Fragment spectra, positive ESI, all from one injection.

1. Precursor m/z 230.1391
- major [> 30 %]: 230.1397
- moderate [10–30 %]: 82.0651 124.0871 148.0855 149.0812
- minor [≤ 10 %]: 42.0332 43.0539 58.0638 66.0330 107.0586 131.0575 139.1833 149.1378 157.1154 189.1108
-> Composition C12H16N5+; not identified further. Class: Diazines.
Peaks:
42.0332 = C2H4N+
43.0539 = C3H7+
66.0330 = C4H4N+
82.0651 = C5H8N+
124.0871 = C6H10N3+
149.0812 = C7H9N4+ (C5H7N lost)
230.1397 = C12H16N5+ precursor

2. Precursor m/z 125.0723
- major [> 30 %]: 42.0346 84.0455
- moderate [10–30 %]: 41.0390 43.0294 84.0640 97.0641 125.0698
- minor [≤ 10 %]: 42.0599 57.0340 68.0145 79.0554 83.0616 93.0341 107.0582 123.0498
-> Composition C6H9N2O+; not identified further.
Peaks:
41.0390 = C3H5+ (C3H4N2O lost)
42.0346 = C2H4N+ (C4H5NO lost)
57.0340 = C3H5O+ (C3H4N2 lost)
125.0698 = C6H9N2O+ precursor

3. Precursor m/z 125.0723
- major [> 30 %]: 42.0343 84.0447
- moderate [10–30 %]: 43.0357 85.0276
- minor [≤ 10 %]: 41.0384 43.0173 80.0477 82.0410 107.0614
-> Composition C6H9N2O+; not identified further.
Peaks:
41.0384 = C3H5+ (C3H4N2O lost)
42.0343 = C2H4N+ (C4H5NO lost)
43.0173 = C2H3O+ (C4H6N2 lost)
84.0447 = C4H6NO+ (C2H3N lost)

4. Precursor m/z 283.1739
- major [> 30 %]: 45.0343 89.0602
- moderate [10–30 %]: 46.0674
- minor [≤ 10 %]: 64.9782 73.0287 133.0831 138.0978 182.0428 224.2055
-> Hexaethylene glycol, OCCOCCOCCOCCOCCOCCO; C12H26O7, [M+H]+. No standard was run. Class: Organooxygen compounds.
Structure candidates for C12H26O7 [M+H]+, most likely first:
Hexaethylene glycol, OCCOCCOCCOCCOCCOCCO (0.94)
not listed (0.06)
Peaks:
45.0343 = C2H5O+
73.0287 = C3H5O2+
89.0602 = C4H9O2+ (piece *CCOCCO)

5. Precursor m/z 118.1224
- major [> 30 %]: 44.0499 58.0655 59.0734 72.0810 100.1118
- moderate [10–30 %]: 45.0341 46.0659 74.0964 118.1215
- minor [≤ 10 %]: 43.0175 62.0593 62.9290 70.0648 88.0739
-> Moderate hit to N,N-Diethylethanolamine, CCN(CC)CCO; C6H15NO as [M+H]+. The formula is firmer than the structure. Compound class: Organic nitrogen compounds > Organonitrogen compounds. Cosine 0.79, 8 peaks.
Peaks:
44.0499 = C2H6N+ (C4H10O lost)
45.0341 = C2H5O+ (C4H11N lost)
46.0659 = C2H8N+ (C4H8O lost)
58.0655 = C3H8N+ (C3H8O lost)
70.0648 = C4H8N+ (C2H8O lost)
72.0810 = C4H10N+ (C2H6O lost)
74.0964 = C4H12N+ (C2H4O lost)
100.1118 = C6H14N+ (H2O lost)
118.1215 = C6H16NO+ precursor

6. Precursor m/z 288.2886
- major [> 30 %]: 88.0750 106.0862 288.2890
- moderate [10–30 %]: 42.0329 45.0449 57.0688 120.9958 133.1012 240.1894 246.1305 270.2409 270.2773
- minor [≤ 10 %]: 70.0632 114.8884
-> Composition C17H38NO2+; not identified further.
Structure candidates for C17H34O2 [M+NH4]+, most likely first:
FA 17:0, CCCCCCCCCCCCCCCCC(=O)O (0.13)
Methyl hexadecanoate, CCCCCCCCCCCCCCCC(=O)OC (0.10)
not listed (0.77)
Peaks:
42.0329 = C2H4N+
57.0688 = C4H9+
88.0750 = C4H10NO+
106.0862 = C4H12NO2+
270.2773 = C17H36NO+ (H2O lost)
288.2890 = C17H38NO2+ precursor

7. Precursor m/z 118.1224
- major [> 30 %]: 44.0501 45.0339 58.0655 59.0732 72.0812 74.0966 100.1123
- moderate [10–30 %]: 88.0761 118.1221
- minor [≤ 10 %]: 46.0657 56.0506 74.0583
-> Level 3: C6H15NO | [M+H]+ | N,N-Diethylethanolamine or isomer | N(CC)(CC)CCO. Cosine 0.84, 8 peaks.
Peaks:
44.0501 = C2H6N+ (C4H10O lost)
45.0339 = C2H5O+ (C4H11N lost)
46.0657 = C2H8N+ (C4H8O lost)
58.0655 = C3H8N+ (C3H8O lost)
72.0812 = C4H10N+ (C2H6O lost)
74.0966 = C4H12N+ (C2H4O lost)
100.1123 = C6H14N+ (H2O lost)
118.1221 = C6H16NO+ precursor

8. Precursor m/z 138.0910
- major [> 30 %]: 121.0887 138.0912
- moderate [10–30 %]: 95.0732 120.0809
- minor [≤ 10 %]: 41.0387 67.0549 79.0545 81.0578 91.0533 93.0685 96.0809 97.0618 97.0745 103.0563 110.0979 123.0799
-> C8H12NO+; most likely C8H11NO as [M+H]+. No structure assigned.
Structure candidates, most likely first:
2,4,6-Trimethylpyridine 1-oxide, Cc1cc(C)[n+]([O-])c(C)c1 as [M+H]+ (0.25)
1-hydroxy-2,4,5-trimethylpyridin-1-ium, Cc1cc(C)[n+](O)cc1C as [M]+ (0.13)
1-hydroxy-2,3,6-trimethylpyridin-1-ium, Cc1ccc(C)[n+](O)c1C as [M]+ (0.09)
1-hydroxy-2,3,4-trimethylpyridin-1-ium, Cc1cc[n+](O)c(C)c1C as [M]+ (0.07)
2,3,5-trimethyl-1-oxidopyridin-1-ium, Cc1cc(C)c(C)[n+]([O-])c1 as [M+H]+ (0.04)
not listed (0.42)
Peaks:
41.0387 = C3H5+ (C5H7NO lost)
67.0549 = C5H7+ (C3H5NO lost)
79.0545 = C6H7+ (C2H5NO lost)
96.0809 = C6H10N+ (C2H2O lost)
120.0809 = C8H10N+ (H2O lost)
121.0887 = C8H11N+•
138.0912 = C8H12NO+ precursor

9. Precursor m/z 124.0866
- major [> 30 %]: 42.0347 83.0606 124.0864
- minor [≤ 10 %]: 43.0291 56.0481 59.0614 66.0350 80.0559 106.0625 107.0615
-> Composition C6H10N3+; not identified further.
Peaks:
42.0347 = C2H4N+ (C4H6N2 lost)
83.0606 = C4H7N2+ (C2H3N lost)
124.0864 = C6H10N3+ precursor

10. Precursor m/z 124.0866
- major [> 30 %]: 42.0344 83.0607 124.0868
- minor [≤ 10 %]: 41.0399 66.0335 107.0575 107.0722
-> Composition C6H10N3+; not identified further.
Peaks:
42.0344 = C2H4N+ (C4H6N2 lost)
66.0335 = C4H4N+ (C2H6N2 lost)
83.0607 = C4H7N2+ (C2H3N lost)
124.0868 = C6H10N3+ precursor

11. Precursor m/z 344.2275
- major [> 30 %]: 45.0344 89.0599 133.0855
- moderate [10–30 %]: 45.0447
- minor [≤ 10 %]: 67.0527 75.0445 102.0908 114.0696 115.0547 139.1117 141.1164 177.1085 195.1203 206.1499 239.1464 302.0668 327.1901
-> heptaethylene glycol, OCCOCCOCCOCCOCCOCCOCCO; C14H30O8, [M+NH4]+. No standard was run.
Structure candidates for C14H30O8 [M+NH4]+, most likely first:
heptaethylene glycol, OCCOCCOCCOCCOCCOCCOCCO (0.95)
not listed (0.05)
Peaks:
45.0344 = C2H5O+
75.0445 = C3H7O2+
89.0599 = C4H9O2+ (piece *CCOCCO)
133.0855 = C6H13O3+ (piece *CCOCCOCCO)

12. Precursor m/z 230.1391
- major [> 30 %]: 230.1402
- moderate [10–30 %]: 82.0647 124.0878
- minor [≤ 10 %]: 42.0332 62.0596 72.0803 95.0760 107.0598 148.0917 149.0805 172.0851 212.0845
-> Composition C12H16N5+; not identified further.
Peaks:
42.0332 = C2H4N+
72.0803 = C4H10N+
82.0647 = C5H8N+
107.0598 = C6H7N2+
124.0878 = C6H10N3+
230.1402 = C12H16N5+ precursor

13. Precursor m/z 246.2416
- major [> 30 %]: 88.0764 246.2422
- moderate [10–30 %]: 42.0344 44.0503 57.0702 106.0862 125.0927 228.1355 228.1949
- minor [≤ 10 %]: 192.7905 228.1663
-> Composition C14H32NO2+; not identified further.
Structure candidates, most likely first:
Myristic acid, CCCCCCCCCCCCCC(=O)O as [M+NH4]+ (0.30)
2-[decyl(2-hydroxyethyl)amino]ethanol, CCCCCCCCCCN(CCO)CCO as [M+H]+ (0.23)
not listed (0.47)
Peaks:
42.0344 = C2H4N+
44.0503 = C2H6N+
57.0702 = C4H9+
88.0764 = C4H10NO+
106.0862 = C4H12NO2+
246.2422 = C14H32NO2+ precursor

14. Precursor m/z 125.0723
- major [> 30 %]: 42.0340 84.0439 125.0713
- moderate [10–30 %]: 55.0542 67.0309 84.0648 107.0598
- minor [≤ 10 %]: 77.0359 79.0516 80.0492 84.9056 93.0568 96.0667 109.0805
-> Composition C6H9N2O+; not identified further.
Peaks:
42.0340 = C2H4N+ (C4H5NO lost)
55.0542 = C4H7+ (C2H2N2O lost)
80.0492 = C5H6N+ (CH3NO lost)
84.0439 = C4H6NO+ (C2H3N lost)
107.0598 = C6H7N2+ (H2O lost)
125.0713 = C6H9N2O+ precursor

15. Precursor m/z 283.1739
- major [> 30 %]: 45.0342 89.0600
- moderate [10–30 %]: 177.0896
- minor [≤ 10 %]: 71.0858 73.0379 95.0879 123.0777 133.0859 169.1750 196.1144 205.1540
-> Hexaethylene glycol, OCCOCCOCCOCCOCCOCCO; C12H26O7, [M+H]+. No standard was run. Class: Organooxygen compounds.
Structure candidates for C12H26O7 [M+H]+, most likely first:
Hexaethylene glycol, OCCOCCOCCOCCOCCOCCO (0.95)
not listed (0.05)
Peaks:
45.0342 = C2H5O+
89.0600 = C4H9O2+ (piece *CCOCCO)
133.0859 = C6H13O3+ (piece *CCOCCOCCO)

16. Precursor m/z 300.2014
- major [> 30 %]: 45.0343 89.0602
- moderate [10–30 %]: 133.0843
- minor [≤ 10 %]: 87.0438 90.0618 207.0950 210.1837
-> Hexaethylene glycol, OCCOCCOCCOCCOCCOCCO; C12H26O7, [M+NH4]+. No standard was run.
Structure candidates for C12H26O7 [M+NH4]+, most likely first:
Hexaethylene glycol, OCCOCCOCCOCCOCCOCCO (0.90)
not listed (0.10)
Peaks:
45.0343 = C2H5O+
87.0438 = C4H7O2+
89.0602 = C4H9O2+ (piece *CCOCCO)

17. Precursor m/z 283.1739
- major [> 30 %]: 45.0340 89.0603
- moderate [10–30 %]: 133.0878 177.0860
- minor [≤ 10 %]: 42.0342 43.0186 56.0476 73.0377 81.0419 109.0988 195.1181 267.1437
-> Hexaethylene glycol, OCCOCCOCCOCCOCCOCCO; C12H26O7, [M+H]+. No standard was run.
Structure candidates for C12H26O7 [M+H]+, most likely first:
Hexaethylene glycol, OCCOCCOCCOCCOCCOCCO (0.95)
not listed (0.05)
Peaks:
43.0186 = C2H3O+
45.0340 = C2H5O+
89.0603 = C4H9O2+ (piece *CCOCCO)

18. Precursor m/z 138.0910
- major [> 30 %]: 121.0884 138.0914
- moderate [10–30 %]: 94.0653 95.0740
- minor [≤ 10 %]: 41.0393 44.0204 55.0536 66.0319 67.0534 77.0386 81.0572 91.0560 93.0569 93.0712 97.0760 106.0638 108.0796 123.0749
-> Composition C8H12NO+; not identified further.
Structure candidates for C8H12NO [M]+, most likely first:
1-hydroxy-3,4,5-trimethylpyridin-1-ium, Cc1c[n+](O)cc(C)c1C (0.09)
1-hydroxy-2,4,5-trimethylpyridin-1-ium, Cc1cc(C)[n+](O)cc1C (0.06)
1-hydroxy-2,4,6-trimethylpyridin-1-ium, Cc1cc(C)[n+](O)c(C)c1 (0.06)
1-hydroxy-2,3,4-trimethylpyridin-1-ium, Cc1cc[n+](O)c(C)c1C (0.05)
not listed (0.74)
Peaks:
41.0393 = C3H5+ (C5H7NO lost)
55.0536 = C4H7+ (C4H5NO lost)
67.0534 = C5H7+ (C3H5NO lost)
77.0386 = C6H5+ (C2H7NO lost)
93.0569 = C6H7N+•
94.0653 = C6H8N+ (C2H4O lost)
121.0884 = C8H11N+•
138.0914 = C8H12NO+ precursor

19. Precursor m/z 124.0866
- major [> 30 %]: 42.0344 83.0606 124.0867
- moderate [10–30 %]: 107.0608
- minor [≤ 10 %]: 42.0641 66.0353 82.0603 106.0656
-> Composition C6H10N3+; not identified further.
Peaks:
42.0344 = C2H4N+ (C4H6N2 lost)
83.0606 = C4H7N2+ (C2H3N lost)
107.0608 = C6H7N2+ (NH3 lost)
124.0867 = C6H10N3+ precursor

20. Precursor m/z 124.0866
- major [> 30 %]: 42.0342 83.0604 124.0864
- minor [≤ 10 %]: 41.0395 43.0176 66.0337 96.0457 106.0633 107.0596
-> Composition C6H10N3+; not identified further.
Peaks:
41.0395 = C3H5+ (C3H5N3 lost)
42.0342 = C2H4N+ (C4H6N2 lost)
66.0337 = C4H4N+ (C2H6N2 lost)
83.0604 = C4H7N2+ (C2H3N lost)
107.0596 = C6H7N2+ (NH3 lost)
124.0864 = C6H10N3+ precursor

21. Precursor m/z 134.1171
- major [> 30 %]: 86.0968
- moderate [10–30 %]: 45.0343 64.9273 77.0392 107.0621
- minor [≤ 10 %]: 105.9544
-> C6H16NO2+; most likely C6H15NO2 as [M+H]+. No structure assigned.
Peaks:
45.0343 = C2H5O+ (C4H11NO lost)
86.0968 = C5H12N+ (CH4O2 lost)

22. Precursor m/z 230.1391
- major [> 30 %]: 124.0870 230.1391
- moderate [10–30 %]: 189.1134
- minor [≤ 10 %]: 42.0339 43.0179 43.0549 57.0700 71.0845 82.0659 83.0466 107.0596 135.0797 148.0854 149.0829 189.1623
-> Composition C12H16N5+; not identified further. Class: Diazines.
Peaks:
42.0339 = C2H4N+
43.0549 = C3H7+
57.0700 = C4H9+
71.0845 = C5H11+
82.0659 = C5H8N+
107.0596 = C6H7N2+
124.0870 = C6H10N3+
149.0829 = C7H9N4+ (C5H7N lost)
189.1134 = C10H13N4+ (C2H3N lost)
230.1391 = C12H16N5+ precursor

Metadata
Organism: Homo sapiens
Acquired on: 6545 Q-TOF LC/MS
Dataset: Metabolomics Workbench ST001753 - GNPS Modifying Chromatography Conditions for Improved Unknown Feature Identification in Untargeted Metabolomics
